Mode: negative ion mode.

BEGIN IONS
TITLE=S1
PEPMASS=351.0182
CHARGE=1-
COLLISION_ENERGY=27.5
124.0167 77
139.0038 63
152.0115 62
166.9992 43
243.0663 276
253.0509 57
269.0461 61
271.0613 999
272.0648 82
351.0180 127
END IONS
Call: C15H11O8S-; most likely C15H12O8S as [M-H]-. No structure assigned. Likely class: Flavonoids. (p = 0.99).
Fragment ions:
  m/z 351.0180 C15H11O8S- precursor
  m/z 271.0613 C15H11O5- (loss of SO3)
  m/z 269.0461 C15H9O5- (loss of H2O3S)
  m/z 253.0509 C15H9O4- (loss of H2O4S)
  m/z 243.0663 C14H11O4- (loss of CO4S)

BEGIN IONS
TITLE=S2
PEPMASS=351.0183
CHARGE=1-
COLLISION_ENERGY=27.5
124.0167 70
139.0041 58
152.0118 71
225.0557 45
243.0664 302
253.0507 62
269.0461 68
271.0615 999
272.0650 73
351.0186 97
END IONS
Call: C15H11O8S-; most likely C15H12O8S as [M-H]-. No structure assigned. (p = 0.99).
Fragment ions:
  m/z 351.0186 C15H11O8S- precursor
  m/z 271.0615 C15H11O5- (loss of SO3)
  m/z 269.0461 C15H9O5- (loss of H2O3S)
  m/z 253.0507 C15H9O4- (loss of H2O4S)
  m/z 243.0664 C14H11O4- (loss of CO4S)
  m/z 225.0557 C14H9O3- (loss of CH2O5S)

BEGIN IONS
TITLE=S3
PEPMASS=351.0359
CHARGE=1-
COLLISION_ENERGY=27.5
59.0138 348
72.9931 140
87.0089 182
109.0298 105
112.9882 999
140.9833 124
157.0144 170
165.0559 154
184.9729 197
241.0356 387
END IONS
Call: C15H11O10-; most likely C15H12O10 as [M-H]-. No structure assigned. (p = 0.90).
Fragment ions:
  m/z 157.0144 C6H5O5- (loss of C9H6O5)
  m/z 112.9882 C4HO4-
  m/z 109.0298 C6H5O2-
  m/z 87.0089 C3H3O3-
  m/z 72.9931 C2HO3-
  m/z 59.0138 C2H3O2-

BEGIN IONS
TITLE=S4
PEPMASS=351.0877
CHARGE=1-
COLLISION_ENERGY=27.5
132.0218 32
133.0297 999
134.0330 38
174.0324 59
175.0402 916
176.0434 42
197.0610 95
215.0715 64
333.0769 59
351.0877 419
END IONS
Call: Ion formula C20H15O6-; adduct and structure open. (p = 1.00).
Fragment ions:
  m/z 351.0877 C20H15O6- precursor
  m/z 333.0769 C20H13O5- (loss of H2O)
  m/z 215.0715 C13H11O3- (loss of C7H4O3)
  m/z 197.0610 C13H9O2- (loss of C7H6O4)
  m/z 175.0402 C10H7O3- (loss of C10H8O3)
  m/z 133.0297 C8H5O2-

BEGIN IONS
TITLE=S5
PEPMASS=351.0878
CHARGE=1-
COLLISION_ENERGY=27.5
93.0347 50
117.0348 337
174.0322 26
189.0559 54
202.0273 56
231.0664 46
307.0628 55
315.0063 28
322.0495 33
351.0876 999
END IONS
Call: C20H15O6-; most likely C20H16O6 as [M-H]-. No structure assigned. (p = 0.99).
Fragment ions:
  m/z 351.0876 C20H15O6- precursor
  m/z 231.0664 C13H11O4- (loss of C7H4O2)
  m/z 202.0273 C11H6O4-•
  m/z 189.0559 C11H9O3- (loss of C9H6O3)
  m/z 117.0348 C8H5O-
  m/z 93.0347 C6H5O-
Possible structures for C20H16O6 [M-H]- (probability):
  CC1(C)C=Cc2c(c(O)c(O)c3c(=O)cc(-c4ccc(O)cc4)oc23)O1 (in silico): 5%
  O=c1cc(-c2ccc(O)cc2)oc2c3c(cc(O)c12)OC1(CCCO1)C3: 3%
  CC1(C)C=Cc2c(c(O)c3oc(-c4ccc(O)cc4)cc(=O)c3c2O)O1 (in silico): 3%
  other: 89%

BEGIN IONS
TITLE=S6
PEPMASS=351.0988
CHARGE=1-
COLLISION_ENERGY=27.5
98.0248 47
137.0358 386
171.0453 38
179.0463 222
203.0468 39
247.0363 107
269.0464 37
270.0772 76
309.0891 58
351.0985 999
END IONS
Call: Ion formula C19H15N2O5-; adduct and structure open. (p = 1.00).
Fragment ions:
  m/z 351.0985 C19H15N2O5- precursor
  m/z 309.0891 C17H13N2O4- (loss of C2H2O)
  m/z 270.0772 C15H12NO4- (loss of C4H3NO)
  m/z 269.0464 C15H9O5- (loss of C4H6N2)
  m/z 247.0363 C11H7N2O5- (loss of C8H8)
  m/z 203.0468 C10H7N2O3- (loss of C9H8O2)
  m/z 179.0463 C8H7N2O3- (loss of C11H8O2)
  m/z 171.0453 C11H7O2- (loss of C8H8N2O3)
  m/z 137.0358 C6H5N2O2-
  m/z 98.0248 C4H4NO2-

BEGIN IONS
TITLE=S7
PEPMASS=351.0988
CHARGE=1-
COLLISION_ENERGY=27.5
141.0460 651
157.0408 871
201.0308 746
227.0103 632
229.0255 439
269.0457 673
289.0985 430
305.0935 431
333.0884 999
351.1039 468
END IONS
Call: Ion formula C19H15N2O5-; adduct and structure open. (p = 0.96).
Fragment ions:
  m/z 333.0884 C19H13N2O4- (loss of H2O)
  m/z 305.0935 C18H13N2O3- (loss of CH2O2)
  m/z 289.0985 C18H13N2O2- (loss of CH2O3)
  m/z 269.0457 C15H9O5- (loss of C4H6N2)
  m/z 157.0408 C9H5N2O- (loss of C10H10O4)
  m/z 141.0460 C9H5N2-

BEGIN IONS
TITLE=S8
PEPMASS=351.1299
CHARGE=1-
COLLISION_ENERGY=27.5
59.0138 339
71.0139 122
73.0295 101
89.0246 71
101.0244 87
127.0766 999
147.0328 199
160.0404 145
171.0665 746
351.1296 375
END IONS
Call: C14H23O10-; most likely C14H24O10 as [M-H]-. No structure assigned. (p = 0.94).
Fragment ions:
  m/z 351.1296 C14H23O10- precursor
  m/z 171.0665 C8H11O4- (loss of C6H12O6)
  m/z 127.0766 C7H11O2-
  m/z 101.0244 C4H5O3-
  m/z 89.0246 C3H5O3-
  m/z 73.0295 C3H5O2-
  m/z 71.0139 C3H3O2-
  m/z 59.0138 C2H3O2-
Possible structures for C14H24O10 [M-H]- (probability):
  Dactylorhin C, CC(C)CC(CC(=O)O)(OC1OC(CO)C(O)C(O)C1O)C(=O)O: 10%
  other: 90%

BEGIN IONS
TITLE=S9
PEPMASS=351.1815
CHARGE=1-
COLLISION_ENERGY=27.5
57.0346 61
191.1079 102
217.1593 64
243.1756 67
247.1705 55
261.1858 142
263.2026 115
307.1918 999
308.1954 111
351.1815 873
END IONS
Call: C19H27O6-; most likely C19H28O6 as [M-H]-. No structure assigned. (p = 0.99).
Fragment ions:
  m/z 351.1815 C19H27O6- precursor
  m/z 307.1918 C18H27O4- (loss of CO2)
  m/z 263.2026 C17H27O2- (loss of C2O4)
  m/z 261.1858 C17H25O2- (loss of C2H2O4)
  m/z 247.1705 C16H23O2- (loss of C3H4O4)
  m/z 243.1756 C17H23O- (loss of C2H4O5)
  m/z 217.1593 C15H21O- (loss of C4H6O5)
  m/z 191.1079 C12H15O2- (loss of C7H12O4)
  m/z 57.0346 C3H5O-

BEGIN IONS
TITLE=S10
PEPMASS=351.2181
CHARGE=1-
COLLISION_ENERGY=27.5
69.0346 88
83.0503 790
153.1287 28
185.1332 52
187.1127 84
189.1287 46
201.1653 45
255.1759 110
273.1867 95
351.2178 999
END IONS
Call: C20H31O5-; most likely C20H32O5 as [M-H]-. No structure assigned. (p = 0.99).
Fragment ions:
  m/z 351.2178 C20H31O5- precursor
  m/z 273.1867 C18H25O2- (loss of C2H6O3)
  m/z 255.1759 C18H23O- (loss of C2H8O4)
  m/z 201.1653 C15H21- (loss of C5H10O5)
  m/z 189.1287 C13H17O- (loss of C7H14O4)
  m/z 187.1127 C13H15O- (loss of C7H16O4)
  m/z 185.1332 C14H17- (loss of C6H14O5)
  m/z 83.0503 C5H7O-
  m/z 69.0346 C4H5O-

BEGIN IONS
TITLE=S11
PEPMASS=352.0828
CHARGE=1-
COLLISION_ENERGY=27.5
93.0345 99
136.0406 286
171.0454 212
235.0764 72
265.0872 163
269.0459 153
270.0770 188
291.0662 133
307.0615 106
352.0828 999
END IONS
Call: C19H14NO6-; most likely C19H15NO6 as [M-H]-. No structure assigned. (p = 0.98).
Fragment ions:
  m/z 352.0828 C19H14NO6- precursor
  m/z 307.0615 C18H11O5- (loss of CH3NO)
  m/z 291.0662 C18H11O4- (loss of CH3NO2)
  m/z 270.0770 C15H12NO4- (loss of C4H2O2)
  m/z 269.0459 C15H9O5- (loss of C4H5NO)
  m/z 265.0872 C17H13O3- (loss of C2HNO3)
  m/z 235.0764 C16H11O2- (loss of C3H3NO4)
  m/z 171.0454 C11H7O2- (loss of C8H7NO4)
  m/z 136.0406 C7H6NO2-
  m/z 93.0345 C6H5O-
Possible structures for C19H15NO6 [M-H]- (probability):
  O=C1CCC(c2c(O)c(O)c(O)c3c(=O)cc(-c4ccccc4)oc23)N1 (in silico): 7%
  O=C1CCC(c2c(O)c(O)c3oc(-c4ccccc4)cc(=O)c3c2O)N1 (in silico): 4%
  other: 89%

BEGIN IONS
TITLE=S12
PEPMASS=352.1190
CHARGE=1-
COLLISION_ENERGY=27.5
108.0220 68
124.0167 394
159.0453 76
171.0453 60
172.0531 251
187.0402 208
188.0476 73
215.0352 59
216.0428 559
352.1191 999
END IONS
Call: C20H18NO5-; most likely C20H19NO5 as [M-H]-. No structure assigned. (p = 0.99).
Fragment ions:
  m/z 352.1191 C20H18NO5- precursor
  m/z 216.0428 C12H8O4-•
  m/z 215.0352 C12H7O4- (loss of C8H11NO)
  m/z 188.0476 C11H8O3-•
  m/z 187.0402 C11H7O3- (loss of C9H11NO2)
  m/z 172.0531 C11H8O2-•
  m/z 171.0453 C11H7O2- (loss of C9H11NO3)
  m/z 159.0453 C10H7O2- (loss of C10H11NO3)
  m/z 124.0167 C6H4O3-•
  m/z 108.0220 C6H4O2-•

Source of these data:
Species named by the depositors: Scutellaria barbata
Mass spectrometer: Q Exactive
Project: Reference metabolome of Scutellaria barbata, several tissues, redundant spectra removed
